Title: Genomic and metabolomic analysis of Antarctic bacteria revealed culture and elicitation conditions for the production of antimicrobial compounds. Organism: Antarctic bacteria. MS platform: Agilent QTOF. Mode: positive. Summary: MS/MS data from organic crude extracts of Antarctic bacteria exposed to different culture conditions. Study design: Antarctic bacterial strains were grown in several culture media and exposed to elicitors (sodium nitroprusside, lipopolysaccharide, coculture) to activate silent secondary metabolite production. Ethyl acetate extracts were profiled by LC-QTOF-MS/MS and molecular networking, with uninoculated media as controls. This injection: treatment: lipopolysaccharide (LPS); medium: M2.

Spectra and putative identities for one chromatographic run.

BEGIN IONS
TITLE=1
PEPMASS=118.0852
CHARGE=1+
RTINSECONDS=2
51.0241 129 C4H3+
53.9372 54
55.9342 272
56.0509 249 C3H6N+
58.0645 999 C3H8N+
END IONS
Ion formula C5H12NO2+; adduct and structure open.

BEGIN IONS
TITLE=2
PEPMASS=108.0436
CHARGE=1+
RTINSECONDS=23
50.0152 999
51.0224 115 C4H3+
52.0180 421 C3H2N+
53.0128 79
53.0353 65
53.9977 442 C2NO+
54.0320 186 C3H4N+
56.0108 43
61.0045 140
62.0133 125
64.0241 26
65.0414 93
66.0318 26
67.0162 125 C4H3O+
67.0389 291
75.0104 54
80.0510 150
81.0442 184
END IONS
Likely formula C6H5NO ([M+H]+, ion C6H6NO+).
Structure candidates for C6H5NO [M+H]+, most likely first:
5-methylidenepyridin-2-one, C=C1C=CC(=O)N=C1, p=6%
3-methylidenepyridin-2-one, C=C1C=CC=NC1=O, p=5%
something else, p=89%

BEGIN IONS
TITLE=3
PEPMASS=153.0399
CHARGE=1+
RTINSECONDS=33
53.0127 999 C2HN2+
53.9962 409 C2NO+
54.0108 153
56.0087 103
67.0274 592 C3H3N2+
68.0230 364
69.0062 151
69.9920 166 C2NO2+
END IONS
Likely formula C5H4N4O2 ([M+H]+, ion C5H5N4O2+).
Structure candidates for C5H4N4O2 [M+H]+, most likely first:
6-methyl-4H-[1,2,5]oxadiazolo[3,4-b]pyrazin-5-one, Cc1nc2nonc2[nH]c1=O, p=30%
6H-imidazo[1,2-a][1,3,5]triazine-2,4-dione, O=c1nc2n(c(=O)[nH]1)CC=N2, p=6%
Cn1cnc2nonc2c1=O (in silico), p=4%
something else, p=60%

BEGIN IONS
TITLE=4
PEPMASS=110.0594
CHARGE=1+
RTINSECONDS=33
51.0120 329
52.0172 999 C3H2N+
54.0294 191
55.0242 682
55.9320 351
66.0342 578 C4H4N+
END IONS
Likely formula C6H7NO ([M+H]+, ion C6H8NO+).
Structure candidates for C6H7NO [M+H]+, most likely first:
1-Methyl-2-pyridone, Cn1ccccc1=O, p=30%
3-Hydroxy-2-methylpyridine, Cc1ncccc1O, p=9%
Cn1cccc1C=O, p=7%
something else, p=54%

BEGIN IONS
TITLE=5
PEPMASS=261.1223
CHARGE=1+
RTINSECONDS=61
51.0218 334 C4H3+
53.0384 64 C4H5+
54.0429 28
55.0165 94 C3H3O+
55.0533 36
56.0490 38
57.0436 61 C2H5N2+
63.0214 43 C5H3+
65.0371 173 C5H5+
67.0390 22
67.0554 21
68.0489 132 C4H6N+
69.0341 41 C4H5O+
70.0639 766 C4H8N+
77.0369 999 C6H5+
78.0411 220
79.0531 140 C6H7+
81.0310 25
84.0264 33
89.0384 51 C7H5+
91.0519 229
106.8742 24
107.0491 446 C7H7O+
108.0491 67
117.0572 28
140.0478 28
153.0639 21
182.0858 21
END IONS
cyclo(tyrosyl-prolyl), O=C1NC(Cc2ccc(O)cc2)C(=O)N2CCCC12 or a close isomer (C14H16N2O3, [M+H]+). Class: Carboxylic acids and derivatives.
Structure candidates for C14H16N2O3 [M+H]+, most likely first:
cyclo(tyrosyl-prolyl), O=C1NC(Cc2ccc(O)cc2)C(=O)N2CCCC12, p=91%
something else, p=9%

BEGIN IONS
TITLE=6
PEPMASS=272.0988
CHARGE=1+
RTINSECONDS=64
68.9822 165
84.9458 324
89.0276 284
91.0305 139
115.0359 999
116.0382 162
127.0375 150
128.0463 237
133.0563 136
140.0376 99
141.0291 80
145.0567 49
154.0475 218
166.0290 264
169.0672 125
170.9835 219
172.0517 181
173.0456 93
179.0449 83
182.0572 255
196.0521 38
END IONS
No annotation.

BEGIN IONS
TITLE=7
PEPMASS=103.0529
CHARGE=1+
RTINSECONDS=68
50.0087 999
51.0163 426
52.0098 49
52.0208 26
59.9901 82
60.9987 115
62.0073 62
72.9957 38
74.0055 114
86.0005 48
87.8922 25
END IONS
Unassigned.

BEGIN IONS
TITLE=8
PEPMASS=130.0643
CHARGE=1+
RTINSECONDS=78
50.0136 272
51.0228 999 C4H3+
52.0273 92
56.9337 47
63.0241 78 C5H3+
66.0317 67
75.0189 30
76.0339 75
77.0375 167 C6H5+
86.0125 23
89.0371 43
END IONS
[M+H]+ of C9H7N. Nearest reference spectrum Quinoline, c1ccc2ncccc2c1; the fit is partial, so an isomer is as likely. Class: Organoheterocyclic compounds > Quinolines and derivatives.

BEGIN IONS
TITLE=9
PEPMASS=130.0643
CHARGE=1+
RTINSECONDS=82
50.0144 471
51.0231 999 C4H3+
52.0247 176
61.0040 43
62.0129 35
63.0217 102 C5H3+
74.0123 68
75.0201 45
77.0366 152
78.0382 23
87.0236 49
END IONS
Neutral formula C9H7N ([M+H]+); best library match Quinoline, SMILES c1ccc2ncccc2c1. Belongs to Organoheterocyclic compounds / Quinolines and derivatives.

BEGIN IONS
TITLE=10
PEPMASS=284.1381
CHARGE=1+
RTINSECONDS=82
51.0225 92 C4H3+
55.0522 35
67.0525 34
70.0649 123 C4H8N+
77.0382 999 C6H5+
78.0392 45
97.0432 23
102.0425 71
103.0537 450 C8H7+
104.0584 54
115.0524 111 C9H7+
117.0554 111
128.0480 138 C9H6N+
129.0588 51
130.0636 677 C9H8N+
131.0663 90
132.0765 29 C4H10N3O2+
140.0488 22
142.0611 23 C5H8N3O2+
END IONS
[M+H]+ of C16H17N3O2. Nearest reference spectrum cyclo(L-Trp-L-Pro), c1ccc2c(CC3NC(=O)C4CCCN4C3=O)c[nH]c2c1; the fit is partial, so an isomer is as likely. Compound class: Organic acids and derivatives > Carboxylic acids and derivatives.

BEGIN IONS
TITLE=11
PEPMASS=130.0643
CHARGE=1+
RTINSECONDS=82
50.0152 219
51.0226 999 C4H3+
52.0247 77
53.0375 29
61.0055 42
63.0224 145 C5H3+
74.0135 26
75.0223 150
86.0119 32
END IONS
Formula C9H7N, ion [M+H]+. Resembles Quinoline (c1ccc2cccnc2c1) but not peak for peak; possibly an isomer. Belongs to Organoheterocyclic compounds > Quinolines and derivatives. Possibly an in-source product of 10.

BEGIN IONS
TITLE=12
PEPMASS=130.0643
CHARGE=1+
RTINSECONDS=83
50.0142 499
51.0226 999 C4H3+
52.0298 33
61.0048 34
62.0152 50
74.0161 219
75.0260 52
77.0385 32 C6H5+ phenyl
END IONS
[M+H]+, C9H7N, c1ccc2ncccc2c1, Quinoline [level 2]. Belongs to Organoheterocyclic compounds > Quinolines and derivatives. May be an in-source fragment of 10.

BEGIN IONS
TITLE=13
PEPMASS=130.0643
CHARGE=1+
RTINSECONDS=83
50.0142 491
51.0225 999 C4H3+
52.0249 50
52.0325 47
62.0122 39
63.0212 55 C5H3+
73.0084 38
74.0141 111
75.0111 21
76.0318 22
77.0373 239 C6H5+ phenyl
END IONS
Neutral formula C9H7N ([M+H]+); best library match Quinoline, SMILES c1ccc2ncccc2c1. Compound class: Quinolines and derivatives. May be an in-source fragment of 10.

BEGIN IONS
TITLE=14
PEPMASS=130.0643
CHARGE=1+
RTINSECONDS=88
50.0144 490
51.0222 999 C4H3+
52.0255 132
61.0045 27
63.0194 27
64.0266 40
74.0119 95
75.0221 55
77.0368 73 C6H5+ phenyl
89.0338 46
END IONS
Level 2: Quinoline | C9H7N | [M+H]+ | c1ccc2ncccc2c1 Stereochemistry is not determined. Belongs to Organoheterocyclic compounds / Quinolines and derivatives.

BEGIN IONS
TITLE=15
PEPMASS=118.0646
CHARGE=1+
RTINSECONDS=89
50.0142 707
51.0221 539 C4H3+
52.0323 186
58.0656 105
61.0050 353
62.0142 206
63.0227 999 C5H3+
64.0261 278
65.0376 630 C5H5+
74.0125 294
75.0206 55
87.0309 71
89.0383 399 C7H5+
END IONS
Ion formula C8H8N+; adduct and structure open. Class: Indoles and derivatives.

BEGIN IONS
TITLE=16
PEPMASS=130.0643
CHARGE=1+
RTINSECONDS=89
50.0136 242
51.0225 999 C4H3+
52.0246 49
62.0141 24
63.0212 70 C5H3+
74.0125 121
75.0222 38
77.0402 32
88.0159 44
END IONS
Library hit: Quinoline; C9H7N; [M+H]+; c1cccc2cccnc12. Class: Organoheterocyclic compounds > Quinolines and derivatives.

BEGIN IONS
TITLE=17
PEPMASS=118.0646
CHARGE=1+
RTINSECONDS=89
50.0118 67
50.9527 38
51.0240 356 C4H3+
61.0051 181
62.0139 624
63.0218 999 C5H3+
66.0438 100
89.0367 213 C7H5+
90.0422 190
END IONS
Ion formula C8H8N+; adduct and structure open. Class: Indoles and derivatives.

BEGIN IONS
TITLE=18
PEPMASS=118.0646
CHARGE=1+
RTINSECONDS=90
50.0123 757
51.0235 401 C4H3+
61.9033 23
63.0218 999 C5H3+
65.0391 150 C5H5+
66.0449 93
74.0151 289
89.0367 166 C7H5+
89.0526 38
90.0407 258
91.0550 264 C7H7+
END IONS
Ion formula C8H8N+; adduct and structure open.
